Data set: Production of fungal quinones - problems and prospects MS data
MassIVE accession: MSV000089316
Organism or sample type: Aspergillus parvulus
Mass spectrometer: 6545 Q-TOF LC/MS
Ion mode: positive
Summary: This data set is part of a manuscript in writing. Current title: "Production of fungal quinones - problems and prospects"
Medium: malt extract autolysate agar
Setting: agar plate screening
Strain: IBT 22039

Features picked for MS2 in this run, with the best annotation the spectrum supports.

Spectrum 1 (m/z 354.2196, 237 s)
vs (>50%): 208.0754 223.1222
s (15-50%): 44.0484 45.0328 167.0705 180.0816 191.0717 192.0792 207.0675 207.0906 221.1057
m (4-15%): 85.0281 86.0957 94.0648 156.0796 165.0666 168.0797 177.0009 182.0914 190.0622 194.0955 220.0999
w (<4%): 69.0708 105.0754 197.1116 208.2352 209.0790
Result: Ion C21H28N3O2+, likely [M+H]+ of C21H27N3O2; structure open. Class: Ergoline and derivatives. Confidence 0.97.
Peak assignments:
- 223.1222 C15H15N2+
- 221.1057 C15H13N2+
- 208.0754 C14H10NO+
- 207.0906 C14H11N2+
- 207.0675 C14H9NO+•
- 194.0955 C14H12N+
- 192.0792 C14H10N+
- 191.0717 C14H9N+•
- 182.0914 C8H12N3O2+
- 168.0797 C12H10N+
- 156.0796 C11H10N+
- 94.0648 C6H8N+
- 86.0957 C5H12N+
- 85.0281 C4H5O2+
- 45.0328 C2H5O+
- 44.0484 C2H6N+
Candidates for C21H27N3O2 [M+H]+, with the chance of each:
- CC(C)C(CO)NC(=O)C1C=C2c3cccc4[nH]cc(c34)CC2N(C)C1 (in silico) (0.14)
- CC(O)CC(C)NC(=O)C1C=C2c3cccc4[nH]cc(c34)CC2N(C)C1 (in silico) (0.03)
- something else (0.83)

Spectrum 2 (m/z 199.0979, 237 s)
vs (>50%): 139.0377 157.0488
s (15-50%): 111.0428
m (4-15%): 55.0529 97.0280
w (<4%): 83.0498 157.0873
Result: Ion C10H15O4+, likely [M+H]+ of C10H14O4; structure open. Confidence 0.95.
Peak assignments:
- 157.0488 C7H9O4+ loss of C3H6
- 139.0377 C7H7O3+ loss of C3H8O
- 111.0428 C6H7O2+ loss of C4H8O2
- 97.0280 C5H5O2+
- 55.0529 C4H7+

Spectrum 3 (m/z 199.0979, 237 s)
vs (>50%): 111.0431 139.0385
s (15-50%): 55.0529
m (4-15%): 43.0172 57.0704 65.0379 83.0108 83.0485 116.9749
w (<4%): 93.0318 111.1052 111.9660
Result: The ion is C10H15O4+. Class: Pyrans. Confidence 1.00.
Peak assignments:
- 139.0385 C7H7O3+ loss of C3H8O
- 111.0431 C6H7O2+ loss of C4H8O2
- 83.0485 C5H7O+
- 65.0379 C5H5+
- 57.0704 C4H9+
- 55.0529 C4H7+
- 43.0172 C2H3O+

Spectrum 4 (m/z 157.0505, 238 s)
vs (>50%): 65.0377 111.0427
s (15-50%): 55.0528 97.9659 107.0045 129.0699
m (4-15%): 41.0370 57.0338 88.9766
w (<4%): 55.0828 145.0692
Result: Ion C7H9O4+, likely [M+H]+ of C7H8O4; structure open. Confidence 0.90.
Peak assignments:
- 111.0427 C6H7O2+ loss of CH2O2
- 65.0377 C5H5+ loss of C2H4O4
- 57.0338 C3H5O+
Candidates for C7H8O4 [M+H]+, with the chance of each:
- 6-hydroxy-5-methyl-2-oxohexa-3,5-dienoic acid, CC(C=CC(=O)C(=O)O)=CO (0.06)
- 2-hydroxy-5-methyl-6-oxohexa-2,4-dienoic acid, CC(C=O)=CC=C(O)C(=O)O (0.06)
- 2,6-dioxohept-4-enoic acid, CC(=O)C=CCC(=O)C(=O)O (0.04)
- something else (0.84)

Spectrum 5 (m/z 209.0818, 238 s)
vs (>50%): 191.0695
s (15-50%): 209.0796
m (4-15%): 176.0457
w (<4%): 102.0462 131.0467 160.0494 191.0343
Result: Ion C11H13O4+, likely [M+H]+ of C11H12O4; structure open. Confidence 0.97.
Peak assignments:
- 209.0796 precursor
- 191.0695 C11H11O3+ loss of H2O
Candidates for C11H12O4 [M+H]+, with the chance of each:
- 3,4-Dimethoxycinnamic acid, COc1ccc(C=CC(=O)O)cc1OC (0.22)
- something else (0.78)

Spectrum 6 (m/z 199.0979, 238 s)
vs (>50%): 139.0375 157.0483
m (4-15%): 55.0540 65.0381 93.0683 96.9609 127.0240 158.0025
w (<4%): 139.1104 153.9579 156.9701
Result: Ion C10H15O4+, likely [M+H]+ of C10H14O4; structure open. Confidence 0.91.
Peak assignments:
- 157.0483 C7H9O4+ loss of C3H6
- 139.0375 C7H7O3+ loss of C3H8O
- 93.0683 C7H9+
- 65.0381 C5H5+
- 55.0540 C4H7+

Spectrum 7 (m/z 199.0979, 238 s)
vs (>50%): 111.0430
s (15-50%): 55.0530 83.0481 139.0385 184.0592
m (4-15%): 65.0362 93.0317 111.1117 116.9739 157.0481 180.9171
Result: The ion is C10H15O4+. Confidence 1.00.
Peak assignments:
- 157.0481 C7H9O4+ loss of C3H6
- 139.0385 C7H7O3+ loss of C3H8O
- 111.0430 C6H7O2+ loss of C4H8O2
- 83.0481 C5H7O+
- 55.0530 C4H7+

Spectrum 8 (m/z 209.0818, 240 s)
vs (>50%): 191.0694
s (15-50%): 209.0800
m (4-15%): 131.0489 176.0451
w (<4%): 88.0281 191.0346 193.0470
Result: Ion C11H13O4+, likely [M+H]+ of C11H12O4; structure open. Confidence 0.92.
Peak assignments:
- 209.0800 precursor
- 191.0694 C11H11O3+ loss of H2O
- 131.0489 C9H7O+ loss of C2H6O3
Candidates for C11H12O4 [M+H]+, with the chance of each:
- 3,4-Dimethoxycinnamic acid, COc1ccc(C=CC(=O)O)cc1OC (0.39)
- something else (0.61)

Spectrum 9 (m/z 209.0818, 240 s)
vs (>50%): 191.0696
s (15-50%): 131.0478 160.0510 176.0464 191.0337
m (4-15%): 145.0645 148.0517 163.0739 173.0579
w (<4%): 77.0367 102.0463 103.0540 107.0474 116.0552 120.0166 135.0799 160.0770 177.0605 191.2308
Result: Level 3: related to the [M+H]+ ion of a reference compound, COc1ccc(C=CC(C)=O)cc1, with +O2 (+31.9898 Da). 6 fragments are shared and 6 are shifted. That gives C11H12O4 ([M+H]+). The link is tentative.
Peak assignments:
- 191.0696 C11H11O3+ loss of H2O
- 176.0464 C10H8O3+•
- 163.0739 C10H11O2+ loss of CH2O2
- 160.0510 C10H8O2+•
- 145.0645 C10H9O+ loss of CH2O2 + H2O
- 135.0799 C9H11O+ loss of C2H2O3
- 103.0540 C8H7+

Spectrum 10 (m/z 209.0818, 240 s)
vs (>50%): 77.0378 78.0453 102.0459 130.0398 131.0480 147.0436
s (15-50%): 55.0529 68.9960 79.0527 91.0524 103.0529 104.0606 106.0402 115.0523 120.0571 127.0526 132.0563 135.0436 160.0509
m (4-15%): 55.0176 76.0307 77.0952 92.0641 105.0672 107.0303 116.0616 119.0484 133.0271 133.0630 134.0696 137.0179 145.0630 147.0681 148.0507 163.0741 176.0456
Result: The ion is C11H13O4+. Confidence 1.00.
Peak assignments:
- 163.0741 C10H11O2+ loss of CH2O2
- 160.0509 C10H8O2+•
- 148.0507 C9H8O2+•
- 147.0436 C9H7O2+ loss of C2H6O2
- 145.0630 C10H9O+ loss of CH2O2 + H2O
- 135.0436 C8H7O2+ loss of C3H6O2
- 133.0630 C9H9O+ loss of C2H4O3
- 133.0271 C8H5O2+ loss of C3H8O2
- 132.0563 C9H8O+•
- 131.0480 C9H7O+ loss of C2H6O3
- 130.0398 C9H6O+•
- 127.0526 C10H7+ loss of CH6O4
- 120.0571 C8H8O+•
- 119.0484 C8H7O+ loss of C3H6O3
- 106.0402 C7H6O+•
- 104.0606 C8H8+•
- 103.0529 C8H7+
- 102.0459 C8H6+•
- 79.0527 C6H7+
- 78.0453 C6H6+•
- 77.0378 C6H5+
- 76.0307 C6H4+•
- 68.9960 C3HO2+
- 55.0529 C4H7+
- 55.0176 C3H3O+

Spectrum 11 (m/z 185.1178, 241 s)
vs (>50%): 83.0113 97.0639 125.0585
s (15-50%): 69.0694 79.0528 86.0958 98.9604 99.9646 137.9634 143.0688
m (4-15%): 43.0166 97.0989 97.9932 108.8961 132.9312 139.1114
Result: Formula only (level 4): ion C10H17O3+; adduct uncertain.
Peak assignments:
- 143.0688 C7H11O3+ loss of C3H6
- 139.1114 C9H15O+ loss of CH2O2
- 125.0585 C7H9O2+ loss of C3H8O
- 97.0639 C6H9O+ loss of C4H8O2
- 83.0113 C4H3O2+
- 79.0528 C6H7+
- 69.0694 C5H9+
- 43.0166 C2H3O+

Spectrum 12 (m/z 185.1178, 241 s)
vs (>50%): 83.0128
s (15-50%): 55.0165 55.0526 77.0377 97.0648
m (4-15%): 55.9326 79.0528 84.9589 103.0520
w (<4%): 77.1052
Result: The ion is C10H17O3+. Confidence 0.95.
Peak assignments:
- 97.0648 C6H9O+ loss of C4H8O2
- 83.0128 C4H3O2+
- 79.0528 C6H7+
- 77.0377 C6H5+
- 55.0165 C3H3O+

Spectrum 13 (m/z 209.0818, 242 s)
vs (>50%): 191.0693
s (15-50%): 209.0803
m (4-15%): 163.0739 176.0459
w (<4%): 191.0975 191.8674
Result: Ion C11H13O4+, likely [M+H]+ of C11H12O4; structure open. Confidence 0.94.
Peak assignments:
- 209.0803 precursor
- 191.0693 C11H11O3+ loss of H2O
- 163.0739 C10H11O2+ loss of CH2O2

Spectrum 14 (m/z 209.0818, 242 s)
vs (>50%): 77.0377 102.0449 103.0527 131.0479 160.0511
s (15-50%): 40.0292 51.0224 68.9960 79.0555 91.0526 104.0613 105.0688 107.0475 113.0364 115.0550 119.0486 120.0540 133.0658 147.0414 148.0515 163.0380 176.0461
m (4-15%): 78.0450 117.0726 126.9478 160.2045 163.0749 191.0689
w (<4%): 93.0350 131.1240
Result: The ion is C11H13O4+. Confidence 1.00.
Peak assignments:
- 191.0689 C11H11O3+ loss of H2O
- 176.0461 C10H8O3+•
- 163.0749 C10H11O2+ loss of CH2O2
- 163.0380 C9H7O3+ loss of C2H6O
- 160.0511 C10H8O2+•
- 148.0515 C9H8O2+•
- 131.0479 C9H7O+ loss of C2H6O3
- 119.0486 C8H7O+ loss of C3H6O3
- 107.0475 C7H7O+
- 105.0688 C8H9+
- 104.0613 C8H8+•
- 103.0527 C8H7+
- 102.0449 C8H6+•
- 77.0377 C6H5+
- 68.9960 C3HO2+
- 51.0224 C4H3+

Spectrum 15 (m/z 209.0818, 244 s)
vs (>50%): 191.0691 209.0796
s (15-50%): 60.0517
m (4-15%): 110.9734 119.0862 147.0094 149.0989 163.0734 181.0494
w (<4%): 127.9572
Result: Ion C11H13O4+, likely [M+H]+ of C11H12O4; structure open. Confidence 0.96.
Peak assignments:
- 209.0796 precursor
- 191.0691 C11H11O3+ loss of H2O
- 163.0734 C10H11O2+ loss of CH2O2
Candidates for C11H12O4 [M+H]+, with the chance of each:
- 3,4-Dimethoxycinnamic acid, COc1ccc(C=CC(=O)O)cc1OC (0.38)
- something else (0.62)

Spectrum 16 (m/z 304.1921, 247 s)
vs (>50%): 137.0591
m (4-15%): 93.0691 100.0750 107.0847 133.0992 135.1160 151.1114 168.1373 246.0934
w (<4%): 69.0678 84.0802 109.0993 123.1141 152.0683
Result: Level 3: related to the [M+H-H2O]+ ion of 3-hydroxydecanoyl dopamine, CCCCCCCC(O)CC(=O)NCCc1ccc(O)c(O)c1, with -H2 (-2.0157 Da). 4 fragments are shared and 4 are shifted. Ion formula C18H26NO3+. Treat the relationship as a lead only.
Peak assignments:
- 168.1373 C10H18NO+
- 151.1114 C10H15O+
- 137.0591 C8H9O2+
- 135.1160 C10H15+
- 107.0847 C8H11+
- 93.0691 C7H9+

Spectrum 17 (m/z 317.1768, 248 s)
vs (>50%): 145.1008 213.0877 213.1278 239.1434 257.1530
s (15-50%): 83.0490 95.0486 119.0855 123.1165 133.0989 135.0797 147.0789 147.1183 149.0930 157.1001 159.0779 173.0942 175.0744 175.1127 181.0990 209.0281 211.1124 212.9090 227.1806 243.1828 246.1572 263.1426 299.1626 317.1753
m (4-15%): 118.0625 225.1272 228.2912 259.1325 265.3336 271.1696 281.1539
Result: The ion is C19H25O4+. Confidence 0.98.
Peak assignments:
- 317.1753 precursor
- 299.1626 C19H23O3+ loss of H2O
- 263.1426 C19H19O+ loss of 3 H2O
- 259.1325 C16H19O3+ loss of C3H6O
- 257.1530 C17H21O2+ loss of C2H4O2
- 181.0990 C14H13+
- 175.0744 C11H11O2+
- 173.0942 C12H13O+
- 157.1001 C12H13+
- 147.0789 C10H11O+
- 145.1008 C11H13+
- 135.0797 C9H11O+
- 123.1165 C9H15+
- 119.0855 C9H11+
- 95.0486 C6H7O+
- 83.0490 C5H7O+
Candidates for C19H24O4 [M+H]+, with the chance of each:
- CC12CCC3C(CCC4=CC(=O)C=CC43C)C1C(O)CC(=O)O2 (0.19)
- CC12CC(O)C3C(CCC4=CC(=O)C=CC43C)C1CCC(=O)O2 (0.11)
- something else (0.70)

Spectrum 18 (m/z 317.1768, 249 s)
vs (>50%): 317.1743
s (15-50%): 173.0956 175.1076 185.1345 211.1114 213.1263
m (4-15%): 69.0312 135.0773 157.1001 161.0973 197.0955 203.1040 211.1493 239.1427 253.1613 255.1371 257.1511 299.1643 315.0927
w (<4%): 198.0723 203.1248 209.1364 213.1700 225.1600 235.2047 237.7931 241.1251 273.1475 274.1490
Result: The ion is C19H25O4+. Class: Prenol lipids. Confidence 0.96.
Peak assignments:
- 317.1743 precursor
- 273.1475 C17H21O3+ loss of C2H4O
- 257.1511 C17H21O2+ loss of C2H4O2
- 255.1371 C17H19O2+ loss of C2H6O2
- 239.1427 C17H19O+ loss of C2H6O3
- 213.1263 C15H17O+
- 211.1114 C15H15O+
- 197.0955 C14H13O+
- 173.0956 C12H13O+
- 157.1001 C12H13+
